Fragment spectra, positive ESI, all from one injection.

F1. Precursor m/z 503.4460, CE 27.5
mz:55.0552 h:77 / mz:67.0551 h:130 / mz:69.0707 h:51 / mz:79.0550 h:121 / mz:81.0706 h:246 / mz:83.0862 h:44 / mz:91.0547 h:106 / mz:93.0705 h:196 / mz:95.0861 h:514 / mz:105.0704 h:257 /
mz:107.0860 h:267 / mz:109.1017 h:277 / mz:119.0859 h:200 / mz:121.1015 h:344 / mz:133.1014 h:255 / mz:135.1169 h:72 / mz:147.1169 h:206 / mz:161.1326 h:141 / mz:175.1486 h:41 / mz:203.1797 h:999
Peaks explained: 203.1797 C15H23+, 95.0861 C7H11+. The ion is C33H59O3+.

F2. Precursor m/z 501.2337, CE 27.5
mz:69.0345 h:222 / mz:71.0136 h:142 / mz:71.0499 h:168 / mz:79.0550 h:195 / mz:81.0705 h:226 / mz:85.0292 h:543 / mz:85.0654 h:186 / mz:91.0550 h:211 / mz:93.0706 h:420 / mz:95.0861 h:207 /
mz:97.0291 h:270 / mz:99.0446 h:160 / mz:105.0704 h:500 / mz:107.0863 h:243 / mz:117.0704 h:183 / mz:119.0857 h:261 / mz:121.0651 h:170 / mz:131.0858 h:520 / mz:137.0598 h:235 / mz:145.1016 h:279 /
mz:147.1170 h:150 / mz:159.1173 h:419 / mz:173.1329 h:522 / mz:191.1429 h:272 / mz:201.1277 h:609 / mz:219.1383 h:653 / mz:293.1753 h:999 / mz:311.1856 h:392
Tentative composition C24H37O11+.

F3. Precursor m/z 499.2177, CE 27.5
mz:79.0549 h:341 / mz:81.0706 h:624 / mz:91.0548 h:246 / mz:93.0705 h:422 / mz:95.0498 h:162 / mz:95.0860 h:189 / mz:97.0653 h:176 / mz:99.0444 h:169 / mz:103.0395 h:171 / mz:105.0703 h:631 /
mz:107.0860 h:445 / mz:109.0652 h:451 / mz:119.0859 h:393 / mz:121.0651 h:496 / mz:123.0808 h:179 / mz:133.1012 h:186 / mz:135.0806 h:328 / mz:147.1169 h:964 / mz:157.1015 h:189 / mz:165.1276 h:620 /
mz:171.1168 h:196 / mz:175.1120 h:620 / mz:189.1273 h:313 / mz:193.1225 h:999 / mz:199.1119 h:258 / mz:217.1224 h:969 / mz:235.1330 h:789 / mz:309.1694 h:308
Assigned ions: 235.1330 C14H19O3+, 217.1224 C14H17O2+, 193.1225 C12H17O2+, 147.1169 C11H15+, 105.0703 C8H9+, 81.0706 C6H9+. Tentative composition C24H35O11+.

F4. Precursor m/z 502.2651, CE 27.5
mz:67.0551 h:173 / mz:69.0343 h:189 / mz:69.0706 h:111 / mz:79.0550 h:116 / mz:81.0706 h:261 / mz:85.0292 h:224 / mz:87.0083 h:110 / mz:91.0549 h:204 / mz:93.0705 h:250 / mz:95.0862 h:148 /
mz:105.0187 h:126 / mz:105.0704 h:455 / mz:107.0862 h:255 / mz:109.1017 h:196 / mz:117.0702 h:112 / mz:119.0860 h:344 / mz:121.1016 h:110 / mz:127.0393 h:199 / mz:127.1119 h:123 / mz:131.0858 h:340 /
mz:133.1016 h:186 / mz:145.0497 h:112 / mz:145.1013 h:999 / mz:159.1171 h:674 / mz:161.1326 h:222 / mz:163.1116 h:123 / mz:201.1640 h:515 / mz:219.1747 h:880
Peaks explained: 219.1747 C15H23O+, 145.1013 C11H13+. Ion C24H40NO10+, likely [M+NH4]+ of C24H36O10; structure open. Class: Prenol lipids.

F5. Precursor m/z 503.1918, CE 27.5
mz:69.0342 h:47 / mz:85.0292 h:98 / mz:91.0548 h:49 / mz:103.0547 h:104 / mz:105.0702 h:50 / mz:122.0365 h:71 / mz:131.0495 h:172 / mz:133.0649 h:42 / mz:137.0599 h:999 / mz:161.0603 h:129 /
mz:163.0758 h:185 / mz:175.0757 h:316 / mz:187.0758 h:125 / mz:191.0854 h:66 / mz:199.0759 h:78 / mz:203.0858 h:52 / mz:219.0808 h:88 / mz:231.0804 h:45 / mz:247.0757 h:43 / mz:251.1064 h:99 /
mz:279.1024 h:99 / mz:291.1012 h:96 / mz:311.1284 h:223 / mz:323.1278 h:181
Fragments: 323.1278 C20H19O4+, 311.1284 C19H19O4+, 175.0757 C11H11O2+, 163.0758 C10H11O2+, 137.0599 C8H9O2+, 131.0495 C9H7O+. The ion is C26H31O10+. Class: 2-arylbenzofuran flavonoids.

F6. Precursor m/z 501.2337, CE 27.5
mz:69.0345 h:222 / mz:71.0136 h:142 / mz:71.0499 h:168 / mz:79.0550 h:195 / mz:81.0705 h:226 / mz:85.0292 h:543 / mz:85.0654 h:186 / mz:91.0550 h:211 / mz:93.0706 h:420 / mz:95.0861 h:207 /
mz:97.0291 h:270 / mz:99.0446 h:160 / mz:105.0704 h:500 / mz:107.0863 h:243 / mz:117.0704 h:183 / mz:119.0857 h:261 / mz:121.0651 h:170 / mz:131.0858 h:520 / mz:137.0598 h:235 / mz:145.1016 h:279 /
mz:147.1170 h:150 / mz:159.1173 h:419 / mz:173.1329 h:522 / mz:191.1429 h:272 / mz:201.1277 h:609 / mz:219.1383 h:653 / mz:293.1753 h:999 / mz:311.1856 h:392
Main product ions: 293.1753 C17H25O4+, 219.1383 C14H19O2+, 201.1277 C14H17O+, 85.0292 C4H5O2+. Tentative composition C24H37O11+.

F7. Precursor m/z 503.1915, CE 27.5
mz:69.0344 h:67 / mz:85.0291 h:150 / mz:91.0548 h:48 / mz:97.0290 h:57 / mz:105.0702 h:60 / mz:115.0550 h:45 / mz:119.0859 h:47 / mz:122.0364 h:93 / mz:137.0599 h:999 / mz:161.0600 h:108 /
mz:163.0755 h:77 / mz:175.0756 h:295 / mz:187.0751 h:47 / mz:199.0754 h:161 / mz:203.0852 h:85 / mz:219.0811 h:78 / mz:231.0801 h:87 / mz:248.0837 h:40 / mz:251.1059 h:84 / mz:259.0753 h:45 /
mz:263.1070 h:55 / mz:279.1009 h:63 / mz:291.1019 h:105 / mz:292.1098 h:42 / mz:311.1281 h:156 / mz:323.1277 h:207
Fragment formulas: 199.0754 C13H11O2+, 175.0756 C11H11O2+, 137.0599 C8H9O2+. The ion is C26H31O10+. Class: 2-arylbenzofuran flavonoids.

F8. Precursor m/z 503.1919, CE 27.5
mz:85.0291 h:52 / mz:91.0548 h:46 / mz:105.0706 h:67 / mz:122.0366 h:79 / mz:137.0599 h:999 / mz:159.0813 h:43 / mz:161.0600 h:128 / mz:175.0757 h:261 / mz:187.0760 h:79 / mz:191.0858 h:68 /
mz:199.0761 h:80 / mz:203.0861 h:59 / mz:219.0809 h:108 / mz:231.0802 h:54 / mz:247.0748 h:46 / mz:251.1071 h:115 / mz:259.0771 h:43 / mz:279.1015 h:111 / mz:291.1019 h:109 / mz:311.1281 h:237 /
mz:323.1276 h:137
Fragment formulas: 311.1281 C19H19O4+, 175.0757 C11H11O2+, 137.0599 C8H9O2+. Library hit: Dehydrodiconiferyl alcohol 4-O-beta-D-glucopyranoside; C26H32O11; [M+H-H2O]+; COc1cc(C2Oc3c(OC)cc(C=CCO)cc3C2CO)ccc1OC1OC(CO)C(O)C(O)C1O. Regioisomers cannot be ruled out by MS2. Belongs to 2-arylbenzofuran flavonoids.

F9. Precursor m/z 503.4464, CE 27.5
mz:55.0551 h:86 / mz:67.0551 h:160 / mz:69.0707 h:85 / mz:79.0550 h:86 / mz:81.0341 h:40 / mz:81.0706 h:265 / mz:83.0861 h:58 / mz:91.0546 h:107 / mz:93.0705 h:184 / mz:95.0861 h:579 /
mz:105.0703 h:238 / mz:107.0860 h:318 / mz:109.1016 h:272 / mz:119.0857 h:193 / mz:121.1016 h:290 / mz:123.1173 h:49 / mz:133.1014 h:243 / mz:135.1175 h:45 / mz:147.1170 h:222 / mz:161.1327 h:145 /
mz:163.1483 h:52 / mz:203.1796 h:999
Main product ions: 203.1796 C15H23+, 107.0860 C8H11+, 95.0861 C7H11+. The ion is C33H59O3+.

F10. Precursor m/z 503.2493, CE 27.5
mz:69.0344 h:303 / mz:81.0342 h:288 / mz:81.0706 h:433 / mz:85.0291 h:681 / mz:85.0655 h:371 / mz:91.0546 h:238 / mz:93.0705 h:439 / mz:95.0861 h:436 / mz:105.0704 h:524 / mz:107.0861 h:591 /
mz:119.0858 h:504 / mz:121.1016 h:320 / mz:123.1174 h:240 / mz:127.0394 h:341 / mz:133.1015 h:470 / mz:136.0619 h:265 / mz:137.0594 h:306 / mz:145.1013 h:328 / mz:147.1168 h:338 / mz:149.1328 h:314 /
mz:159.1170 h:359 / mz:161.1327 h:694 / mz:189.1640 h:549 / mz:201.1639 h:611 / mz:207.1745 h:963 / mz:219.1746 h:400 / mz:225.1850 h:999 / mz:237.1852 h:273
Peaks explained: 225.1850 C14H25O2+, 207.1745 C14H23O+, 161.1327 C12H17+, 85.0291 C4H5O2+. Ion C24H39O11+, likely [M+H]+ of C24H38O11; structure open.

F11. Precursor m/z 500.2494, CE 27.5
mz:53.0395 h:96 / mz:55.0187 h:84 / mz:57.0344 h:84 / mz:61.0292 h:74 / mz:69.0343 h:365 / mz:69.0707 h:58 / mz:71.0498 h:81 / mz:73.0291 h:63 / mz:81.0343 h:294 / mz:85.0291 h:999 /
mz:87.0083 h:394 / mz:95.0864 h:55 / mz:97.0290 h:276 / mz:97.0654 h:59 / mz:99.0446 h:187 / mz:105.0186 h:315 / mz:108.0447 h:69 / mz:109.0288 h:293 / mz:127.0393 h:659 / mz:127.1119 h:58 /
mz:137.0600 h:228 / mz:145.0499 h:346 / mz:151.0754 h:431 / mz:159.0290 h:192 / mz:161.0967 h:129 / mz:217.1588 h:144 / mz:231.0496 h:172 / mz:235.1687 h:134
Peaks explained: 151.0754 C9H11O2+, 127.0393 C6H7O3+, 87.0083 C3H3O3+, 85.0291 C4H5O2+. Ion C24H38NO10+, likely [M+NH4]+ of C24H34O10; structure open.

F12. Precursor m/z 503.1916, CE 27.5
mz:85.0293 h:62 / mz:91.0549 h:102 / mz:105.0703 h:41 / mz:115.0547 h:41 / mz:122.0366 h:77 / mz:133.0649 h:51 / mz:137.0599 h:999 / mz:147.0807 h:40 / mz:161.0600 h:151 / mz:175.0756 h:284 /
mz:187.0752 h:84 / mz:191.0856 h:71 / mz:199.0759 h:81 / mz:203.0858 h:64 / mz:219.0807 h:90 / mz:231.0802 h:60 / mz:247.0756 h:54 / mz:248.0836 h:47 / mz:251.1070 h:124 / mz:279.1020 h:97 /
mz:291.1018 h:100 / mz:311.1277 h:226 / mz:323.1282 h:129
Peaks explained: 175.0756 C11H11O2+, 137.0599 C8H9O2+. Dehydrodiconiferyl alcohol 4-O-beta-D-glucopyranoside, C26H32O11, [M+H-H2O]+, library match (level 2). SMILES COc1cc(C2Oc3c(OC)cc(C=CCO)cc3C2CO)ccc1OC1OC(CO)C(O)C(O)C1O A positional isomer or stereoisomer could give the same spectrum. Class: Phenylpropanoids and polyketides / 2-arylbenzofuran flavonoids.

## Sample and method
Species named by the depositors: Helianthus annuus
Instrument: Q Exactive
Title: Reference metabolome of Helianthus annuus, several tissues, redundant spectra removed
